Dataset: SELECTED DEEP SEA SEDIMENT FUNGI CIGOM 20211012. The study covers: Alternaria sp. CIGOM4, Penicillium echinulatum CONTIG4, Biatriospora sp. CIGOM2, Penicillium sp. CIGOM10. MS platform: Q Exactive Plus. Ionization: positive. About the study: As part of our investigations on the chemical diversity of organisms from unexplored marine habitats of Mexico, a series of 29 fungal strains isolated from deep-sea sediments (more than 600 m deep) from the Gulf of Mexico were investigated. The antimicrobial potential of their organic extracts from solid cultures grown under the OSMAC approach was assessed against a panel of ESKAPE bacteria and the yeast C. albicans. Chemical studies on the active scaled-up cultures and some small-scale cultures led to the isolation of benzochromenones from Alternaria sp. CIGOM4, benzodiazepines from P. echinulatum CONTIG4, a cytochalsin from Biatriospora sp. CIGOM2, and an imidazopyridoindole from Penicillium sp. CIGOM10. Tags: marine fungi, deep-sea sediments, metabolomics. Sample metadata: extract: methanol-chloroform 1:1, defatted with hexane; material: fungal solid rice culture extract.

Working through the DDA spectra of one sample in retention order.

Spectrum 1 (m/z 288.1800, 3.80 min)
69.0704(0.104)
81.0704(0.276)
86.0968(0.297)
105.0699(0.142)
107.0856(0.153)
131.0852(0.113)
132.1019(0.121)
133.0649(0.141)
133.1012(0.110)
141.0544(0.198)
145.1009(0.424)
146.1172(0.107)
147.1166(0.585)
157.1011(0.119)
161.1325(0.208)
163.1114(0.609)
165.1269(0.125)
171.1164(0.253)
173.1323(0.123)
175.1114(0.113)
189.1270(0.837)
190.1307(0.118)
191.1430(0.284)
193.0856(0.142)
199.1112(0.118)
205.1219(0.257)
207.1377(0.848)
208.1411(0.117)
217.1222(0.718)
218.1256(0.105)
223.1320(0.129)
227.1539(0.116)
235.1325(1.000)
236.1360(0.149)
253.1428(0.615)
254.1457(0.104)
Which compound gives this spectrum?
Composition C14H26NO5+; not identified further. (p = 0.99)

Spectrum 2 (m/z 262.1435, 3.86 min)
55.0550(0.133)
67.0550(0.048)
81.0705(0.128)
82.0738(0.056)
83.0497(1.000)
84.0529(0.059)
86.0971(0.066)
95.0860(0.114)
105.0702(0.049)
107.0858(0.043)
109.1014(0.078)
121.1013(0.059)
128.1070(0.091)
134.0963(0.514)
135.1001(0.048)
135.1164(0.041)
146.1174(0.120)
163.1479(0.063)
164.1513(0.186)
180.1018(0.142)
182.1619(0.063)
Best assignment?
C15H20NO3+; most likely C15H19NO3 as [M+H]+. No structure assigned. (p = 0.96).
Ranked candidates for C15H19NO3 [M+H]+: CC(C)=CC(=O)N(C)C(Cc1ccccc1)C(=O)O (in silico) 6% | CC=C(C)C(=O)N(C)C(Cc1ccccc1)C(=O)O (in silico) 4% | something else 90%

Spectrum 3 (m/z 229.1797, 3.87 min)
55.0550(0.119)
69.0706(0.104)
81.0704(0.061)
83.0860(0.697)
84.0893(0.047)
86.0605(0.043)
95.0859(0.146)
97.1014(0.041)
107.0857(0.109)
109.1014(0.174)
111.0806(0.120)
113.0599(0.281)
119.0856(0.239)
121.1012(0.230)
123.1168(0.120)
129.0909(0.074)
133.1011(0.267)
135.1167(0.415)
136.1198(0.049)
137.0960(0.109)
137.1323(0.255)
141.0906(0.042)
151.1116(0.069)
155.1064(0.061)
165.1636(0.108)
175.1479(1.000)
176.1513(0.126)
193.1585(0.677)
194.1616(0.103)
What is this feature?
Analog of 3-hydroxylauric acid (CCCCCCCCCC(O)CC(=O)O); mass difference +12.0000, +C. Formula C13H24O3, [M+H]+. Treat the relationship as a lead only.

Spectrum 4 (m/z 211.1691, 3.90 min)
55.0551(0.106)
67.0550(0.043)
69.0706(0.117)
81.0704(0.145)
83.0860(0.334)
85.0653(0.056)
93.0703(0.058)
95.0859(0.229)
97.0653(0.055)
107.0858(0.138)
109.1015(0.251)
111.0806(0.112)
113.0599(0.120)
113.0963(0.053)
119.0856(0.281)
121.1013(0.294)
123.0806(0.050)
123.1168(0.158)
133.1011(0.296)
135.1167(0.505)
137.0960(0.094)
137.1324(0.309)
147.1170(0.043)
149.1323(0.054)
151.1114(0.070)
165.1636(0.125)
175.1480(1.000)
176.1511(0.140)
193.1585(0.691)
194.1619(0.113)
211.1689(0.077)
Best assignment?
C13H23O2+; most likely C13H22O2 as [M+H]+. No structure assigned. (p = 0.81)

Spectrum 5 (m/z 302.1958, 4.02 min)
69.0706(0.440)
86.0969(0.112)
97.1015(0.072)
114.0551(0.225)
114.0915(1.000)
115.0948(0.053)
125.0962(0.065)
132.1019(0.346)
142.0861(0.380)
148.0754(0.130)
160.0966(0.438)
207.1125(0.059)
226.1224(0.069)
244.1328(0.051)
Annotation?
C15H28NO5+; most likely C15H27NO5 as [M+H]+. No structure assigned. Class: Carboxylic acids and derivatives. (p = 0.99)

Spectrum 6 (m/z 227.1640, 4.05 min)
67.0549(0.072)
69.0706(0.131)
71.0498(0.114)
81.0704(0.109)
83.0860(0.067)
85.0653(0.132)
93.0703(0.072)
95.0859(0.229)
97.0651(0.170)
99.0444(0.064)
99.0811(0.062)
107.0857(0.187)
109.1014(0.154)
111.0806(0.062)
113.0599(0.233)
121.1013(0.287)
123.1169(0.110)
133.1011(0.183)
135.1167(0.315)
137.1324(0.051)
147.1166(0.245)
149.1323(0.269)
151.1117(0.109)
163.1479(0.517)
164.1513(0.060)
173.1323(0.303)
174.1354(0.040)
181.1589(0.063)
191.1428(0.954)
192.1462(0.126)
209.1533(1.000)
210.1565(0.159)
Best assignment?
Composition C13H23O3+; not identified further. (p = 1.00)

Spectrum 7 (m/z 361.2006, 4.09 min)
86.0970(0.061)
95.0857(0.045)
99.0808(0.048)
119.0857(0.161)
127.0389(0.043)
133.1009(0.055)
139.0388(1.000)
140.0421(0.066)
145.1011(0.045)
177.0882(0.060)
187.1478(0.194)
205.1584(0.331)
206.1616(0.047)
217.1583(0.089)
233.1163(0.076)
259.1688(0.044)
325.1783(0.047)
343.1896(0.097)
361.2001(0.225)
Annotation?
Assigned ions: 205.1584 C14H21O+, 187.1478 C14H19+, 139.0388 C7H7O3+. C21H29O5+; most likely C21H28O5 as [M+H]+. No structure assigned. (p = 0.92)

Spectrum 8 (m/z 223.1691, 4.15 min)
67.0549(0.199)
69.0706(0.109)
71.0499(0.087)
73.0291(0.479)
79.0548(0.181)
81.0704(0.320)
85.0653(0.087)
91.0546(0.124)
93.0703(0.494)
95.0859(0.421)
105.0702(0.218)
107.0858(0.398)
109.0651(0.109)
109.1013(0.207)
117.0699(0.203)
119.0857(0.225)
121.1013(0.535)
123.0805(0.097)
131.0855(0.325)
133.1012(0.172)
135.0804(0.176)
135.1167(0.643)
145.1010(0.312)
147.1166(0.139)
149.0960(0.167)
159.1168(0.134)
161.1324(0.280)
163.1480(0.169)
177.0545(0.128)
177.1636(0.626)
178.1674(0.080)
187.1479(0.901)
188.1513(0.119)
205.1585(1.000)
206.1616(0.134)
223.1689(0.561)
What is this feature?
C14H23O2+; most likely C14H22O2 as [M+H]+. No structure assigned. (p = 0.95)

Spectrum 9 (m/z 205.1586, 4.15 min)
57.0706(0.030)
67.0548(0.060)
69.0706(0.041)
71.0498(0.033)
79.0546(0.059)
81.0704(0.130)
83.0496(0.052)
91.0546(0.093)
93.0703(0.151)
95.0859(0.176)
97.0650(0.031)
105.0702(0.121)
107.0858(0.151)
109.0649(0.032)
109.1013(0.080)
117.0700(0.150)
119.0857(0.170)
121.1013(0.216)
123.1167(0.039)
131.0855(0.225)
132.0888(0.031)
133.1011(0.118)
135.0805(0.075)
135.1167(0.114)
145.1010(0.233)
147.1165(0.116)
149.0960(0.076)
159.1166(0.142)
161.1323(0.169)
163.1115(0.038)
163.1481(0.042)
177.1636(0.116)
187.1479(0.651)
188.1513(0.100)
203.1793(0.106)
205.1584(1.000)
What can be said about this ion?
Fragments: 187.1479 C14H19+, 161.1323 C12H17+, 145.1010 C11H13+, 131.0855 C10H11+, 119.0857 C9H11+, 95.0859 C7H11+. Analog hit: FA 18:3 | [M+H-H2O]+ | delta -56.0626 | -C4H8. That gives C14H21O+. Treat the relationship as a lead only. Co-elutes with 7, which gives this ion as a fragment: possibly formed in the source.

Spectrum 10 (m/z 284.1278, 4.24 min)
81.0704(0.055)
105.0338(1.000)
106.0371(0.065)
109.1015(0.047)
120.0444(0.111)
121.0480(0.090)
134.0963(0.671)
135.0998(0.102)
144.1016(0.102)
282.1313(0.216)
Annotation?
Main product ions: 134.0963 C9H12N+, 120.0444 C7H6NO+, 105.0338 C7H5O+. C17H18NO3+; most likely C17H17NO3 as [M+H]+. No structure assigned. (p = 0.96)

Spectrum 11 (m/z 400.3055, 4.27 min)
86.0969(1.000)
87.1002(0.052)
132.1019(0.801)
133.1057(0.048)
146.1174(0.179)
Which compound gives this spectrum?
C22H42NO5+; most likely C22H41NO5 as [M+H]+. No structure assigned. Class: Carboxylic acids and derivatives. (p = 0.91).
Ranked candidates for C22H41NO5 [M+H]+: CC(C)CC(NC(=O)CCCCCCCCCCCCCCC(=O)O)C(=O)O (in silico) 14% | 2-(octadecanoylamino)butanedioic acid, CCCCCCCCCCCCCCCCCC(=O)NC(CC(=O)O)C(=O)O 6% | something else 80%

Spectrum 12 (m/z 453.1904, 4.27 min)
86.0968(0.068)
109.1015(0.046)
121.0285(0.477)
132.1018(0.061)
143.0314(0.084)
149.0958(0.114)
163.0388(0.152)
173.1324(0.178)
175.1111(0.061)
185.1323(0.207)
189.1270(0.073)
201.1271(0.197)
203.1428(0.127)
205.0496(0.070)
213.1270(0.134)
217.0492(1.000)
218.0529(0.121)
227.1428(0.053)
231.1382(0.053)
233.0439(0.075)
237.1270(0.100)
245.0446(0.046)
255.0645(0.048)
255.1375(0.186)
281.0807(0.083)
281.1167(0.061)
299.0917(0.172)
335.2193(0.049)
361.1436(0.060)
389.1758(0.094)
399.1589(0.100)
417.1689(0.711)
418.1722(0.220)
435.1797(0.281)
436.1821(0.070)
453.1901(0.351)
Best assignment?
Fragments: 435.1797 C26H27O6+, 217.0492 C12H9O4+, 121.0285 C7H5O2+. C26H29O7+; most likely C26H28O7 as [M+H]+. No structure assigned. (p = 0.96)

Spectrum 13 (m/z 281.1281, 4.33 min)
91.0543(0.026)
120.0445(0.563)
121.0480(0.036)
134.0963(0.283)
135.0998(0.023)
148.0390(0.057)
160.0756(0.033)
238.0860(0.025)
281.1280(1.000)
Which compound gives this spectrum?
Peaks explained: 148.0390 C8H6NO2+, 134.0963 C9H12N+, 120.0445 C7H6NO+. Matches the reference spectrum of cyclopeptine. Formula C17H16N2O2, ion [M+H]+, structure CN1C(=O)c2ccccc2NC(=O)C1Cc1ccccc1. Belongs to Benzodiazepines.

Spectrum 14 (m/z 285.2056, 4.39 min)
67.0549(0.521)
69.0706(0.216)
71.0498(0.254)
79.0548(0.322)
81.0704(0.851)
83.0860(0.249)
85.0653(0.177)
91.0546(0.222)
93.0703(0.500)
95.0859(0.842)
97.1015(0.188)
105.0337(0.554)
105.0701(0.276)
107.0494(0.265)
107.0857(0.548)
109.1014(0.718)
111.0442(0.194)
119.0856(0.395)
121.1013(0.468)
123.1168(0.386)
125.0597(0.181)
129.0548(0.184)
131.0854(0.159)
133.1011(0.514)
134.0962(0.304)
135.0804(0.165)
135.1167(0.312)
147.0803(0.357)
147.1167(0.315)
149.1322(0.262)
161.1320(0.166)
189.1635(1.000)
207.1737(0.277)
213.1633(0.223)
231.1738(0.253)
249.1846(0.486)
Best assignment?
Fragment formulas: 189.1635 C14H21+, 109.1014 C8H13+, 107.0857 C8H11+, 105.0337 C7H5O+, 95.0859 C7H11+, 81.0704 C6H9+. C16H29O4+; most likely C16H28O4 as [M+H]+. No structure assigned. (p = 0.91)

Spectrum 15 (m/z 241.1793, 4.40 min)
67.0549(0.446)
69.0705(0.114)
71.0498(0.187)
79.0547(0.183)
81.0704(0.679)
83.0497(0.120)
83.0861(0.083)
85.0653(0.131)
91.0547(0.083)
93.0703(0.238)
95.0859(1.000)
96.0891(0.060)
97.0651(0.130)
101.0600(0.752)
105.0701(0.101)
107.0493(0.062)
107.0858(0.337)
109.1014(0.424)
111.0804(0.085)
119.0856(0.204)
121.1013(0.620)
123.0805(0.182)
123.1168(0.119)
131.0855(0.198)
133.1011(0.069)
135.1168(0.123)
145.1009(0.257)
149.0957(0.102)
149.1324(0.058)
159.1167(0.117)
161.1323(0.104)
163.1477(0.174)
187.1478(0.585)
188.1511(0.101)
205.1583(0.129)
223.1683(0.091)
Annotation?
Main product ions: 101.0600 C5H9O2+, 95.0859 C7H11+, 81.0704 C6H9+. Composition C14H25O3+; not identified further. (p = 0.99)

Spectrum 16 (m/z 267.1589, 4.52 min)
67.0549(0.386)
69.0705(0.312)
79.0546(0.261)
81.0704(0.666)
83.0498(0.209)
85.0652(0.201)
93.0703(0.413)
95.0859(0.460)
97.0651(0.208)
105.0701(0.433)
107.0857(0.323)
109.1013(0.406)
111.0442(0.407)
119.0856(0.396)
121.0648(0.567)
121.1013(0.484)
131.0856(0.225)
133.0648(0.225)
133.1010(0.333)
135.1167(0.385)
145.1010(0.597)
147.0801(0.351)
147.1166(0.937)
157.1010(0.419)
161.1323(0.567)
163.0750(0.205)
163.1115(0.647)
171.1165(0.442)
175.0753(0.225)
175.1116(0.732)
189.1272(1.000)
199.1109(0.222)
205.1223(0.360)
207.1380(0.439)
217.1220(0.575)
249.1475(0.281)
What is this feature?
Composition C15H23O4+; not identified further. (p = 1.00)

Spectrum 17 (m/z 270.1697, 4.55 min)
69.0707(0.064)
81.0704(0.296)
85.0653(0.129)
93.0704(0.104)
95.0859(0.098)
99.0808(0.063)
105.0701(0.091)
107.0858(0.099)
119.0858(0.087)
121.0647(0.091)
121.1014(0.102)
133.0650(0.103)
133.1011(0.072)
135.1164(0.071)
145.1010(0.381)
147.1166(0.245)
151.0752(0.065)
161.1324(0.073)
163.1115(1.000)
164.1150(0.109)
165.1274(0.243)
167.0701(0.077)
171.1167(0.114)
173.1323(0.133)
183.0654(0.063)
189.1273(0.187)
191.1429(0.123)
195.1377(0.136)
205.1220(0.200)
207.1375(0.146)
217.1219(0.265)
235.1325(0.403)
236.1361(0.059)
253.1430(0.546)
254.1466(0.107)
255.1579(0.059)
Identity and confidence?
C14H24NO4+; most likely C14H20O4 as [M+NH4]+. No structure assigned. (p = 0.98)

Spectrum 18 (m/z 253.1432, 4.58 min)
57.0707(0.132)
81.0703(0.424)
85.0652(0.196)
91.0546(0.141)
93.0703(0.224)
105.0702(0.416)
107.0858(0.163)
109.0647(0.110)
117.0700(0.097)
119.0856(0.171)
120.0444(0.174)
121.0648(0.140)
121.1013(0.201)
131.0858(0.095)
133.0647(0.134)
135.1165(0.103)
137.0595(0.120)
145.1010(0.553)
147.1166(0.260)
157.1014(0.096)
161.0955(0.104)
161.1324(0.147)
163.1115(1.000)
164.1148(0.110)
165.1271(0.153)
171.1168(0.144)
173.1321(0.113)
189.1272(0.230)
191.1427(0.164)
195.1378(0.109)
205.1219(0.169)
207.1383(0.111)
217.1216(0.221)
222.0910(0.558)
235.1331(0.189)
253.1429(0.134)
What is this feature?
Main product ions: 163.1115 C11H15O+, 145.1010 C11H13+, 105.0702 C8H9+, 81.0703 C6H9+. Composition C14H21O4+; not identified further. (p = 1.00) Possibly an in-source product of 17.
